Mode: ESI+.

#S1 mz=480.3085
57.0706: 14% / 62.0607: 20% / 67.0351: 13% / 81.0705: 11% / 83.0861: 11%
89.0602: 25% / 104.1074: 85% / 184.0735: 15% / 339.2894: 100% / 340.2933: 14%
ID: Composition C23H47NO7P+; not identified further. Class: Glycerophospholipids. (p = 1.00). RT 1845 s.
Peaks:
339.2894 C21H39O3+
184.0735 C5H15NO4P+
104.1074 C5H14NO+
89.0602 C4H9O2+
83.0861 C6H11+
81.0705 C6H9+
62.0607 C2H8NO+
57.0706 C4H9+

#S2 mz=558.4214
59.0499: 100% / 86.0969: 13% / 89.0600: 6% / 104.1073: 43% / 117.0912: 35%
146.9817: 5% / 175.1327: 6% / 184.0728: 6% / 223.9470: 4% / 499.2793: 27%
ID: Composition C27H60NO10+; not identified further. (p = 0.96). RT 1846 s.
Peaks:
175.1327 C9H19O3+
117.0912 C6H13O2+
89.0600 C4H9O2+
59.0499 C3H7O+

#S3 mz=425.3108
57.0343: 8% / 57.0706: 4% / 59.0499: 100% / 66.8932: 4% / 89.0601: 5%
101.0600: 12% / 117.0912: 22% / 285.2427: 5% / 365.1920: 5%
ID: Tentative: PPG (7) (C21H44O8, [M+H]+), CC(O)COC(C)COC(C)COC(C)COC(C)COC(C)COC(C)CO, or a close isomer. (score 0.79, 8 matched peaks). RT 1846 s.
Peaks:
117.0912 C6H13O2+
89.0601 C4H9O2+
59.0499 C3H7O+
57.0343 C3H5O+

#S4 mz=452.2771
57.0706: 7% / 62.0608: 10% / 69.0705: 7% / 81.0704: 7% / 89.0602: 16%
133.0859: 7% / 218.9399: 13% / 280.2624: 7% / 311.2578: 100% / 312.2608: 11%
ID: lysophosphatidylethanolamine; LPE 16:1; C21H42NO7P; [M+H]+. The chain is known only by its carbons and double bonds. RT 1847 s.
Peaks:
311.2578 C19H35O3+
133.0859 C6H13O3+
89.0602 C4H9O2+
81.0704 C6H9+
69.0705 C5H9+
62.0608 C2H8NO+
57.0706 C4H9+

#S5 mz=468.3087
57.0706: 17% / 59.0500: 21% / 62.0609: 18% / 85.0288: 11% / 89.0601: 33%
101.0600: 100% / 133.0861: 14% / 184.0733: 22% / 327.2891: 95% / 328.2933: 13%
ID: Composition C22H47NO7P+; not identified further. Class: Glycerophospholipids. (p = 0.99). RT 1847 s.
Peaks:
327.2891 C20H39O3+
184.0733 C5H15NO4P+
133.0861 C6H13O3+
101.0600 C5H9O2+
89.0601 C4H9O2+
85.0288 C4H5O2+
62.0609 C2H8NO+
59.0500 C3H7O+
57.0706 C4H9+

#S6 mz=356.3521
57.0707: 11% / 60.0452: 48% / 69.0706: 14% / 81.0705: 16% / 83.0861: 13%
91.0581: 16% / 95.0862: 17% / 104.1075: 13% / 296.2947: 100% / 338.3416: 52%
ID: Likely formula C22H45NO2 ([M+H]+, ion C22H46NO2+). (p = 0.97). RT 1847 s.
Peaks:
338.3416 C22H44NO+
296.2947 C19H38NO+
104.1075 C5H14NO+
95.0862 C7H11+
83.0861 C6H11+
81.0705 C6H9+
69.0706 C5H9+
60.0452 C2H6NO+
57.0707 C4H9+

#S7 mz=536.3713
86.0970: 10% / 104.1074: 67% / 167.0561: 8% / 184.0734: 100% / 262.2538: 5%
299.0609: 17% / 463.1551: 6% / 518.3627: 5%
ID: Fragments are those of a lysophosphatidylcholine. Mass fits LPC 19:1, C27H54NO7P, as [M+H]+. RT 1847 s.
Peaks:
518.3627 C27H53NO6P+
262.2538 C18H32N+
184.0734 C5H15NO4P+
104.1074 C5H14NO+
86.0970 C5H12N+

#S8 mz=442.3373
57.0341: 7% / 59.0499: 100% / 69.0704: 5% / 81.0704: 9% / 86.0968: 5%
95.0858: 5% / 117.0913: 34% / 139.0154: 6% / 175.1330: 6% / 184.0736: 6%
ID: [M+NH4]+ of C21H44O8: PPG (7), CC(O)COC(C)COC(C)COC(C)COC(C)COC(C)COC(C)CO, or an isomer much like it. (p = 0.90). RT 1849 s.
Peaks:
175.1330 C9H19O3+
117.0913 C6H13O2+
95.0858 C7H11+
81.0704 C6H9+
69.0704 C5H9+
59.0499 C3H7O+
57.0341 C3H5O+
Ranked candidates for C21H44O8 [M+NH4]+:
PPG (7), CC(O)COC(C)COC(C)COC(C)COC(C)COC(C)COC(C)CO (0.33)
CC(O)COCC(C)OCC(C)OCC(C)OCC(C)OCC(C)OCC(C)O (0.06)
other (0.61)

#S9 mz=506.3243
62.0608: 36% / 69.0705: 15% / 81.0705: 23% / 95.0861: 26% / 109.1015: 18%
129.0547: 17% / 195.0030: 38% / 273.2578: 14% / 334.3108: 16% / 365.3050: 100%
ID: [M+H]+ of LPE 20:2, C25H48NO7P (rule-based lipid annotation). RT 1850 s.
Peaks:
365.3050 C23H41O3+
334.3108 C22H40NO+
273.2578 C20H33+
129.0547 C6H9O3+
109.1015 C8H13+
95.0861 C7H11+
81.0705 C6H9+
69.0705 C5H9+
62.0608 C2H8NO+

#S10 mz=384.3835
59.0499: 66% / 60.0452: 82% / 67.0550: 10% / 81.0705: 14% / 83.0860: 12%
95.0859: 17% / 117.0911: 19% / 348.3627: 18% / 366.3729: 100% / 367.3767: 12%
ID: Likely formula C24H49NO2 ([M+H]+, ion C24H50NO2+). (p = 0.94). RT 1850 s.
Peaks:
366.3729 C24H48NO+
348.3627 C24H46N+
117.0911 C6H13O2+
95.0859 C7H11+
83.0860 C6H11+
81.0705 C6H9+
67.0550 C5H7+
60.0452 C2H6NO+
59.0499 C3H7O+

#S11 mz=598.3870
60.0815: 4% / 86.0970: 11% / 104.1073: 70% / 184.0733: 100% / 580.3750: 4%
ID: Level 3: LPC 24:5 | C32H56NO7P | [M+H]+. The chain is known only by its carbons and double bonds. RT 1851 s.
Peaks:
184.0733 C5H15NO4P+
104.1073 C5H14NO+
86.0970 C5H12N+

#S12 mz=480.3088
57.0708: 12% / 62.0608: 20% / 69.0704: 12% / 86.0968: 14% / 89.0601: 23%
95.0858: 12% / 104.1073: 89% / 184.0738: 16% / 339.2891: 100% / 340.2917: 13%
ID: Composition C23H47NO7P+; not identified further. Class: Glycerophospholipids. (p = 1.00). RT 1851 s.
Peaks:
339.2891 C21H39O3+
184.0738 C5H15NO4P+
104.1073 C5H14NO+
95.0858 C7H11+
89.0601 C4H9O2+
86.0968 C5H12N+
69.0704 C5H9+
62.0608 C2H8NO+
57.0708 C4H9+

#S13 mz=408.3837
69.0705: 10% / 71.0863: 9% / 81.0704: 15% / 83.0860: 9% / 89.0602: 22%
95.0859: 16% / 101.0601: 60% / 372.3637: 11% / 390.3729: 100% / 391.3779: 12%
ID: Ion formula probably C26H50NO2+. (p = 0.78). RT 1851 s.
Peaks:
390.3729 C26H48NO+
372.3637 C26H46N+
101.0601 C5H9O2+
95.0859 C7H11+
83.0860 C6H11+
81.0704 C6H9+
71.0863 C5H11+
69.0705 C5H9+

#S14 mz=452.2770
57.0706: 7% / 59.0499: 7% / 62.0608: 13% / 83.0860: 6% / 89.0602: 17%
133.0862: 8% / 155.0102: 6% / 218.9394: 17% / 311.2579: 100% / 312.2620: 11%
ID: Lipid: LPE 16:1 (C21H42NO7P, [M+H]+). RT 1852 s.
Peaks:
311.2579 C19H35O3+
155.0102 C3H8O5P+
133.0862 C6H13O3+
89.0602 C4H9O2+
83.0860 C6H11+
62.0608 C2H8NO+
59.0499 C3H7O+
57.0706 C4H9+

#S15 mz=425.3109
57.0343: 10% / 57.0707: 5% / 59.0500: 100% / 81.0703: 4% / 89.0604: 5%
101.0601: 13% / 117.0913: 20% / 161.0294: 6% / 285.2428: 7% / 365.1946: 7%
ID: Level 3: C21H44O8 | [M+H]+ | PPG (7) or isomer | CC(O)COC(C)COC(C)COC(C)COC(C)COC(C)COC(C)CO. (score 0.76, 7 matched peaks). RT 1852 s.
Peaks:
117.0913 C6H13O2+
89.0604 C4H9O2+
59.0500 C3H7O+
57.0343 C3H5O+

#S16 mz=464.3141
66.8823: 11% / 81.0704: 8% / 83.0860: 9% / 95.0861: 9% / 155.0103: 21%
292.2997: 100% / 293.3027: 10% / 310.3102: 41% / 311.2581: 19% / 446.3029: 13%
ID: Tentative: LPE O-18:2 (C23H46NO6P, [M+H]+). Double-bond position and branching are not determined. RT 1853 s.
Peaks:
446.3029 C23H45NO5P+
310.3102 C20H40NO+
292.2997 C20H38N+
155.0103 C3H8O5P+
95.0861 C7H11+
83.0860 C6H11+
81.0704 C6H9+

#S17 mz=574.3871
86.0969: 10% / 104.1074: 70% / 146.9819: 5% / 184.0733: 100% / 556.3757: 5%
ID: Likely formula C30H56NO7P ([M+H]+, ion C30H57NO7P+). (p = 0.96). RT 1855 s.
Peaks:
556.3757 C30H55NO6P+
184.0733 C5H15NO4P+
104.1074 C5H14NO+
86.0969 C5H12N+

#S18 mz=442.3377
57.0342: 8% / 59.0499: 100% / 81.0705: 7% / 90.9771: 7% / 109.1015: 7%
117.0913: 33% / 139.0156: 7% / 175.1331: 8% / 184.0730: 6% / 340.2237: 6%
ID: [M+NH4]+ of C21H44O8: PPG (7), CC(O)COC(C)COC(C)COC(C)COC(C)COC(C)COC(C)CO, or an isomer much like it. (p = 0.90). RT 1855 s.
Peaks:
175.1331 C9H19O3+
117.0913 C6H13O2+
109.1015 C8H13+
81.0705 C6H9+
59.0499 C3H7O+
57.0342 C3H5O+
Ranked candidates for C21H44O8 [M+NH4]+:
PPG (7), CC(O)COC(C)COC(C)COC(C)COC(C)COC(C)COC(C)CO (0.33)
CC(O)COCC(C)OCC(C)OCC(C)OCC(C)OCC(C)OCC(C)O (0.06)
other (0.61)

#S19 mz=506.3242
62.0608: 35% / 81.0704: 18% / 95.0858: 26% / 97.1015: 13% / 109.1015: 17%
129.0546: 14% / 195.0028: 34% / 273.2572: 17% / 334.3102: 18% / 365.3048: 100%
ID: Lipid: LPE 20:2 (C25H48NO7P, [M+H]+). The chain is known only by its carbons and double bonds. RT 1856 s.
Peaks:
365.3048 C23H41O3+
334.3102 C22H40NO+
129.0546 C6H9O3+
109.1015 C8H13+
97.1015 C7H13+
95.0858 C7H11+
81.0704 C6H9+
62.0608 C2H8NO+

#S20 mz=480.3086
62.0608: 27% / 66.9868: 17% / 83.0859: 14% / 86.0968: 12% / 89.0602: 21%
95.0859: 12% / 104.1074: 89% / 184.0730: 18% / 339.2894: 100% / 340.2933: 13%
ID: Composition C23H47NO7P+; not identified further. Class: Glycerophospholipids. (p = 1.00). RT 1857 s.
Peaks:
339.2894 C21H39O3+
184.0730 C5H15NO4P+
104.1074 C5H14NO+
95.0859 C7H11+
89.0602 C4H9O2+
86.0968 C5H12N+
83.0859 C6H11+
62.0608 C2H8NO+

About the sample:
Organism or sample type: Bathymodiolus azoricus
MS platform: Q Exactive
Study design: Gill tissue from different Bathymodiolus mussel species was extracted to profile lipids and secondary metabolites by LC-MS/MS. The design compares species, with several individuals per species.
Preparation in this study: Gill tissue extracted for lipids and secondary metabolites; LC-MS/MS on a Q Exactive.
Material: gill tissue
Data set: Bathymodiolus comp
